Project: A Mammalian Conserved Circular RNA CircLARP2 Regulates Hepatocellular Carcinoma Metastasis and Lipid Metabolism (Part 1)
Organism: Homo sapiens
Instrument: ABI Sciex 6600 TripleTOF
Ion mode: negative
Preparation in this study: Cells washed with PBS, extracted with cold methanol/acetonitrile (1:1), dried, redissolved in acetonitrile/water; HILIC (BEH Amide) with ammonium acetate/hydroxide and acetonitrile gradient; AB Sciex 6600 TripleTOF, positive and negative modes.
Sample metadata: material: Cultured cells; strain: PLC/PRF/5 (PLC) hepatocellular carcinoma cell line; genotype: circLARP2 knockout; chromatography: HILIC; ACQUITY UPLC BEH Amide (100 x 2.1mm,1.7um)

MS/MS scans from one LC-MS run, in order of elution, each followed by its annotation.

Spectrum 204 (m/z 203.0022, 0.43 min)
77.037 <27>; 79.959 <226>; 93.034 <344> C6H5O-
100.926 <107>; 108.021 <665>; 117.919 <27>
117.928 <27>; 121.029 <53> C7H5O2- (H2O3S lost); 121.065 <53>
122.033 <27>; 123.044 <999> C7H7O2- (SO3 lost); 172.994 <27>
Interpretation: Likely formula C7H8O5S ([M-H]-, ion C7H7O5S-). Class: Organic sulfuric acids and derivatives.
Candidates for C7H8O5S [M-H]-, with the chance of each: 2-Methoxyphenol sulfate, COc1ccccc1OS(=O)(=O)O (0.26); 3-Methoxyphenol sulfate, COc1cccc(OS(=O)(=O)O)c1 (0.07); something else (0.67)

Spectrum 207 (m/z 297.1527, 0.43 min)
61.989 <7>; 79.956 <7>; 119.051 <8>
131.041 <9>; 146.067 <11>; 170.000 <7>
183.011 <297> C8H7O3S-; 184.016 <20>; 197.037 <7>
198.034 <11>; 211.999 <7>; 212.046 <7>
226.067 <8>; 297.154 <999> C16H25O3S- precursor
Interpretation: Likely formula C16H26O3S ([M-H]-, ion C16H25O3S-). Class: Benzene and substituted derivatives.
Candidates for C16H26O3S [M-H]-, with the chance of each: 4-decan-3-ylbenzenesulfonic acid, CCCCCCCC(CC)c1ccc(S(=O)(=O)O)cc1 (0.19); 4-decan-2-ylbenzenesulfonic acid, CCCCCCCCC(C)c1ccc(S(=O)(=O)O)cc1 (0.07); 4-decylbenzenesulfonic acid, CCCCCCCCCCc1ccc(S(=O)(=O)O)cc1 (0.05); 4-decan-5-ylbenzenesulfonic acid, CCCCCC(CCCC)c1ccc(S(=O)(=O)O)cc1 (0.04); C10-LAS, CCCCCCC(CCC)c1ccc(S(=O)(=O)O)cc1 (0.04); something else (0.61)

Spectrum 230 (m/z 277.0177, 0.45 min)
79.959 <29>; 80.964 <247> HO3S-; 93.036 <999> C6H5O-
197.060 <91> C13H9O2- (SO3 lost); 205.156 <29>; 277.018 <48> C13H9O5S- precursor
Interpretation: Likely formula C13H10O5S ([M-H]-, ion C13H9O5S-).
Candidates for C13H10O5S [M-H]-, with the chance of each: 2-phenoxycarbonylbenzenesulfonic acid, O=C(Oc1ccccc1)c1ccccc1S(=O)(=O)O (0.25); 2-(2-hydroxybenzoyl)benzenesulfonic acid, O=C(c1ccccc1O)c1ccccc1S(=O)(=O)O (0.19); O=C(c1ccc(O)cc1)c1ccccc1S(=O)(=O)O (in silico) (0.04); something else (0.52)

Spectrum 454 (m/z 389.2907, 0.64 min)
59.014 <999> C2H3O2-; 265.253 <23>; 283.266 <559> C18H35O2-
Interpretation: Ion formula C21H41O6-; adduct and structure open.

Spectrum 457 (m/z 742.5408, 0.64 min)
61.989 <23>; 253.216 <82> C16H29O2-; 279.227 <29>
281.248 <338> C18H33O2-; 687.546 <999>; 688.475 <23>
688.530 <85> C38H75NO7P- (C3H2O lost)
Interpretation: [M-H]- of PE 18:1_18:1, C41H78NO8P (rule-based lipid annotation).

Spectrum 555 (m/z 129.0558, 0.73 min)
44.997 <333> CHO2- (C5H8O lost); 59.014 <333> C2H3O2- (C4H6O lost); 69.034 <999> C4H5O- (C2H4O2 lost)
83.049 <333>; 84.940 <333>; 92.026 <666>
93.032 <333>; 101.060 <333> C5H9O2- (CO lost); 121.024 <333>
Interpretation: Ion formula C6H9O3-; adduct and structure open.

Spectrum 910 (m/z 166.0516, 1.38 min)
45.995 <37>; 61.990 <450>; 79.019 <35>
79.955 <37>; 80.916 <303>; 92.026 <54>
92.049 <103> C6H6N- (C2H2O3 lost); 94.032 <50>; 106.031 <37>
107.036 <46>; 108.045 <999> C6H6NO- (C2H2O2 lost); 120.050 <69>
121.032 <35>; 122.024 <21>; 123.035 <26>
136.040 <105> C7H6NO2- (CH2O lost); 138.055 <118> C7H8NO2- (CO lost)
Interpretation: Ion formula C8H8NO3-; adduct and structure open. Class: Pyridines and derivatives.

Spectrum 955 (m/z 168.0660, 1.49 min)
78.914 <51>; 92.044 <51>; 93.026 <51>
107.040 <790>; 108.044 <999> C6H6NO- (C2H4O2 lost); 109.047 <51>
121.052 <153>; 122.028 <51>; 122.061 <543> C7H8NO- (CH2O2 lost)
135.028 <51>; 136.042 <51>; 138.057 <102> C7H8NO2- (CH2O lost)
150.062 <153>
Interpretation: Ion formula probably C8H10NO3-. This ion alone may not settle the call.

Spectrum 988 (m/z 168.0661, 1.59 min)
79.019 <23>; 92.050 <125> C6H6N- (C2H4O3 lost); 107.039 <429>
108.044 <723> C6H6NO- (C2H4O2 lost); 120.046 <82> C7H6NO- (CH4O2 lost); 121.051 <472>
122.028 <22>; 122.059 <999>; 123.030 <20>
135.033 <87>; 136.040 <29> C7H6NO2- (CH4O lost); 138.059 <186>
150.055 <120> C8H8NO2- (H2O lost); 166.052 <41>
Interpretation: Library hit: pyridoxine; C8H11NO3; [M-H]-; Cc1ncc(CO)c(CO)c1O. Class: Pyridines and derivatives.

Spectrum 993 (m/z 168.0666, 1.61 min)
79.018 <25>; 92.052 <103> C6H6N- (C2H4O3 lost); 94.065 <22>
107.038 <437>; 108.046 <893> C6H6NO- (C2H4O2 lost); 120.046 <75> C7H6NO- (CH4O2 lost)
121.052 <480>; 122.028 <21>; 122.061 <999> C7H8NO- (CH2O2 lost)
135.033 <53>; 136.042 <46>; 138.055 <211> C7H8NO2- (CH2O lost)
150.055 <138> C8H8NO2- (H2O lost); 166.050 <58>
Interpretation: [M-H]- of pyridoxine (C8H11NO3); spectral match. OCc1c(CO)cnc(C)c1O. Compound class: Organoheterocyclic compounds > Pyridines and derivatives.

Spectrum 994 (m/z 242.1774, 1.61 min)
41.999 <345> CNO-; 59.017 <29>; 61.987 <58>
78.918 <58>; 107.038 <44>; 108.049 <85>
121.054 <58>; 122.062 <58> C7H8NO-; 124.010 <29>
150.052 <29>; 154.072 <29>; 166.051 <29>
179.143 <29>; 181.161 <999> C12H21O- (CH3NO2 lost); 198.182 <29>
199.069 <29>; 224.168 <191> C13H22NO2- (H2O lost); 225.153 <777>
Interpretation: Likely formula C13H25NO3 ([M-H]-, ion C13H24NO3-). Class: Fatty Acyls.
Candidates for C13H25NO3 [M-H]-, with the chance of each: 13-amino-13-oxotridecanoic acid, NC(=O)CCCCCCCCCCCC(=O)O (in silico) (0.17); something else (0.83)

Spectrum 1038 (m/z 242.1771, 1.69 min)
42.001 <326>; 57.034 <23>; 58.024 <23>
61.990 <70>; 78.914 <47>; 79.956 <23>
80.047 <23>; 92.052 <23>; 94.035 <23>
96.964 <23>; 107.036 <116>; 108.046 <136> C6H6NO-
121.054 <93>; 122.062 <298> C7H8NO-; 138.055 <70>
150.050 <47>; 166.055 <47>; 179.143 <47> C12H19O- (CH5NO2 lost)
181.159 <835> C12H21O- (CH3NO2 lost); 198.186 <47> C12H24NO- (CO2 lost); 224.161 <116>
225.149 <999> C13H21O3- (NH3 lost)
Interpretation: Likely formula C13H25NO3 ([M-H]-, ion C13H24NO3-). Class: Fatty Acyls.
Candidates for C13H25NO3 [M-H]-, with the chance of each: 13-amino-13-oxotridecanoic acid, NC(=O)CCCCCCCCCCCC(=O)O (in silico) (0.17); something else (0.83)

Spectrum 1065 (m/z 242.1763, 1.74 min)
41.999 <153> CNO-; 42.003 <77>; 181.165 <964>
199.058 <77>; 224.178 <153>; 225.151 <999> C13H21O3- (NH3 lost)
242.179 <153>
Interpretation: Likely formula C13H25NO3 ([M-H]-, ion C13H24NO3-). Class: Fatty Acyls.
Candidates for C13H25NO3 [M-H]-, with the chance of each: 13-amino-13-oxotridecanoic acid, NC(=O)CCCCCCCCCCCC(=O)O (in silico) (0.16); something else (0.84)

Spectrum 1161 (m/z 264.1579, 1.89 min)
61.989 <999>; 77.039 <500> C6H5-; 196.170 <500>
218.152 <500> C12H21NNaO- (CH2O2 lost); 264.160 <999> C13H23NNaO3- precursor
Interpretation: Ion formula C13H23NNaO3-; adduct and structure open. Class: Fatty Acyls. This ion alone may not settle the call.

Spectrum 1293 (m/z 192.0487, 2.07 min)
71.994 <240>; 74.006 <999> C2H4NS-; 91.054 <22>
92.048 <33>; 117.034 <44> C8H5O- (C2H5NS lost); 134.026 <22>
Interpretation: Likely formula C10H11NOS ([M-H]-, ion C10H10NOS-). Class: Benzene and substituted derivatives.
Candidates for C10H11NOS [M-H]-, with the chance of each: N-ethanethioyl-2-phenylacetamide, CC(=S)NC(=O)Cc1ccccc1 (0.20); O=C(Cc1ccccc1)NC=CS (in silico) (0.10); something else (0.70)

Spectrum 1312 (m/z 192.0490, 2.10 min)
71.991 <218> C2H2NS-; 74.007 <999> C2H4NS-; 91.057 <41>
117.036 <68> C8H5O- (C2H5NS lost); 134.025 <41>; 177.022 <27>
Interpretation: Ion formula C10H10NOS-; adduct and structure open. Class: Benzene and substituted derivatives.

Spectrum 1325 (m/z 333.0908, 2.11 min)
71.994 <52>; 74.006 <999> C2H4NS-; 171.061 <24> C7H11N2OS-
192.049 <188> C10H10NOS-
Interpretation: C16H18N2O4S, seen as [M-H]-. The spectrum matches Penicillin G, CC1(C)SC2C(N=C(O)Cc3ccccc3)C(=O)N2C1C(=O)O (MSI level 2). Belongs to Organic acids and derivatives > Carboxylic acids and derivatives.

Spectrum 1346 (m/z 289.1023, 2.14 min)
61.992 <33>; 71.991 <82> C2H2NS-; 74.006 <999> C2H4NS-
117.031 <33>; 128.053 <33>; 171.061 <219> C7H11N2OS-
192.049 <49> C10H10NOS- (C5H7NO lost)
Interpretation: Likely formula C15H18N2O2S ([M-H]-, ion C15H17N2O2S-).
Candidates for C15H18N2O2S [M-H]-, with the chance of each: CC1(C)CN2C(=O)C(NC(=O)Cc3ccccc3)C2S1 (in silico) (0.20); something else (0.80)

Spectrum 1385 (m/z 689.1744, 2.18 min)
74.007 <140> C2H4NS-; 171.057 <94>; 192.049 <999>
193.037 <47>; 227.201 <187>; 253.211 <187>
254.221 <140>; 255.113 <47>; 256.230 <47>
289.100 <458>; 333.085 <47>; 365.106 <47>
452.265 <47>; 453.276 <47>; 548.117 <677>
548.136 <233>; 549.117 <47>; 662.427 <47>
662.467 <94>; 662.518 <47>; 689.172 <661> C32H34N4NaO8S2- precursor
Interpretation: Ion formula C32H34N4NaO8S2-; adduct and structure open. This ion alone may not settle the call.

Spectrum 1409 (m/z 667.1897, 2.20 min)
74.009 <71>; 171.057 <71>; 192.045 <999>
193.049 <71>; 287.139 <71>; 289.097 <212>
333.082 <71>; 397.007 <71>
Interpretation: Ion formula C32H35N4O8S2-; adduct and structure open. Class: Peptidomimetics.
Candidates for C16H18N2O4S [2M-H]-, with the chance of each: Penicillin G, CC1(C)SC2C(NC(=O)Cc3ccccc3)C(=O)N2C1C(=O)O (0.30); benzylpenillic acid, CC1(C)SC2C(C(=O)O)N=C(Cc3ccccc3)N2C1C(=O)O (0.03); something else (0.67)
